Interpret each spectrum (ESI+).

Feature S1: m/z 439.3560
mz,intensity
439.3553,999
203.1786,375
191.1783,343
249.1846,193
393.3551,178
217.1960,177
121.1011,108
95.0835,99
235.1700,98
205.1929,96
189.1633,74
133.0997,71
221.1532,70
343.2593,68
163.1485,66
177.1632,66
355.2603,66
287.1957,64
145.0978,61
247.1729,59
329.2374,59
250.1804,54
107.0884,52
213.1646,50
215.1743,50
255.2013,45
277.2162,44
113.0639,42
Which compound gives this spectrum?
Composition C30H47O2+; not identified further. Class: Prenol lipids. RT = 6.9 min.
Chance of each structure for C30H48O3 [M+H-H2O]+: Dulcioic acid, CC1C(C(=O)O)CCC2(C)CCC3(C)C(=CCC4C5(C)CCC(O)C(C)(C)C5CCC43C)C12: 8%; Ursolic acid (Malol), CC1CC(C(=O)O)C2CCC3(C)C(=CCC4C5(C)CCC(O)C(C)(C)C5CCC43C)C2C1C: 7%; Maprounic acid b805169k075, CC1CCC2(C)CCC3(C)C(=CCC4C5(C)CCC(O)C(C)(C)C5CCC43C)C2C1C(=O)O: 6%; CC1CCC2(C(=O)O)CCC3(C)C(=CCC4C5(C)CC(O)CC(C)(C)C5CCC43C)C2C1C: 5%; other: 74%
Annotated peaks: m/z 439.3553 C30H47O2+ precursor; m/z 355.2603 C24H35O2+ (loss of C6H12); m/z 277.2162 C18H29O2+ (loss of C12H18); m/z 249.1846 C16H25O2+ (loss of C14H22); m/z 235.1700 C15H23O2+; m/z 221.1532 C14H21O2+; m/z 213.1646 C16H21+; m/z 203.1786 C15H23+; m/z 191.1783 C14H23+; m/z 189.1633 C14H21+; m/z 177.1632 C13H21+; m/z 163.1485 C12H19+; m/z 121.1011 C9H13+

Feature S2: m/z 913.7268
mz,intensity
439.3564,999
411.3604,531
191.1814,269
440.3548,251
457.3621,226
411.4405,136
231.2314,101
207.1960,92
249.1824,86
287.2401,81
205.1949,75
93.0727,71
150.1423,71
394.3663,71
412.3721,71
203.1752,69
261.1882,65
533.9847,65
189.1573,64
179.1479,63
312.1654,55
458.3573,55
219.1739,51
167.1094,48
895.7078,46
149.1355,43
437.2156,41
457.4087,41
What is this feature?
Composition C60H97O6+; not identified further. RT = 7.1 min.
Annotated peaks: m/z 439.3564 C30H47O2+; m/z 411.3604 C29H47O+; m/z 231.2314 C14H31O2+; m/z 219.1739 C15H23O+; m/z 205.1949 C15H25+

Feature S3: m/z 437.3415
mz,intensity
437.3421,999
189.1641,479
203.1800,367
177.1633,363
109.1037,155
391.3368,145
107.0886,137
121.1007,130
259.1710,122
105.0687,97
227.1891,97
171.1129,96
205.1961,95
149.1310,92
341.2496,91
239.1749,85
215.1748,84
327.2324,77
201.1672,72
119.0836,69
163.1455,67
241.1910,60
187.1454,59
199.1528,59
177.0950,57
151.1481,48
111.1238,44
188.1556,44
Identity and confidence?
Composition C30H45O2+; not identified further. RT = 7.3 min.
Chance of each structure for C30H46O3 [M+H-H2O]+: Betulonic acid, C=C(C)C1CCC2(C(=O)O)CCC3(C)C(CCC4C5(C)CCC(=O)C(C)(C)C5CCC43C)C12: 23%; C=C(C)C1CCC2(C(=O)O)CCC3(C)C(CCC4C5(C)CCC(=O)CC5C(C)(C)CC43C)C12: 3%; other: 74%
Annotated peaks: m/z 437.3421 C30H45O2+ precursor; m/z 391.3368 C29H43+ (loss of CH2O2); m/z 327.2324 C22H31O2+ (loss of C8H14); m/z 203.1800 C15H23+; m/z 189.1641 C14H21+; m/z 177.1633 C13H21+; m/z 151.1481 C11H19+; m/z 121.1007 C9H13+; m/z 105.0687 C8H9+

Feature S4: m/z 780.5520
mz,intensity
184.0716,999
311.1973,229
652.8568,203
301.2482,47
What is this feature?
Level 3: PC 36:5 | C44H78NO8P | [M+H]+. RT = 7.5 min.
Annotated peaks: m/z 311.1973 C14H32O5P+; m/z 184.0716 C9H12O4+•

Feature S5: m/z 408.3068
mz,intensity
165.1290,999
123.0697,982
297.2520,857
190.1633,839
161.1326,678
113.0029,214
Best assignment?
Unassigned. RT = 7.6 min

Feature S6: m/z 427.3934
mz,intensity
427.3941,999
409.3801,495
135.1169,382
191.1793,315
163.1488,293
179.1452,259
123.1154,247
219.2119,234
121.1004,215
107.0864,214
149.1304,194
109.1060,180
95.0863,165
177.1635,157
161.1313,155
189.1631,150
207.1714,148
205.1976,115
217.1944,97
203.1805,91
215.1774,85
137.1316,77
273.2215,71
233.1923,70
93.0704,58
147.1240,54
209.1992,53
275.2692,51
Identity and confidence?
Composition C30H51O+; not identified further. RT = 7.8 min.
Chance of each structure for C30H50O [M+H]+: lanosterol, CC(C)=CCCC(C)C1CCC2(C)C3=C(CCC12C)C1(C)CCC(O)C(C)(C)C1CC3: 7%; 3-Epilupeol, C=C(C)C1CCC2(C)CCC3(C)C(CCC4C5(C)CCC(O)C(C)(C)C5CCC43C)C12: 5%; Butyrospermol, CC(C)=CCCC(C)C1CCC2(C)C3=CCC4C(C)(C)C(O)CCC4(C)C3CCC12C: 4%; other: 84%
Annotated peaks: m/z 427.3941 C30H51O+ precursor; m/z 409.3801 C30H49+ (loss of H2O); m/z 273.2215 C19H29O+ (loss of C11H22); m/z 217.1944 C16H25+; m/z 191.1793 C14H23+; m/z 189.1631 C14H21+; m/z 177.1635 C13H21+; m/z 163.1488 C12H19+; m/z 161.1313 C12H17+; m/z 137.1316 C10H17+; m/z 135.1169 C10H15+; m/z 121.1004 C9H13+; m/z 95.0863 C7H11+; m/z 93.0704 C7H9+

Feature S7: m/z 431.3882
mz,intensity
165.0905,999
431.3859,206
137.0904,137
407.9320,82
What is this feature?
Composition C29H51O2+; not identified further. RT = 8.9 min.
Annotated peaks: m/z 431.3859 C29H51O2+ precursor; m/z 165.0905 C10H13O2+

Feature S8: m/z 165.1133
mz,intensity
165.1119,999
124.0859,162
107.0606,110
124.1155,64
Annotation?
Composition C8H13N4+; not identified further. RT = 9.5 min.
Annotated peaks: m/z 165.1119 C8H13N4+ precursor; m/z 124.0859 C6H10N3+ (loss of C2H3N); m/z 107.0606 C6H7N2+ (loss of C2H6N2)

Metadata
Sample origin: Rosmarinus officinalis
MS platform: Maxis II qTOF
Study design: 3D molecular cartography of a rosemary plant, mapping metabolite distribution across plant zones and organs (leaf, stem, flower). Samples were taken from numbered zones of one plant, with solvent blanks included.
Sample metadata: method: Maxis II qTOF; setting: plant zone 9; material: leaf
Data set: Rosmarinus officinalis - Rosemary plant - 3D molecular cartography
MassIVE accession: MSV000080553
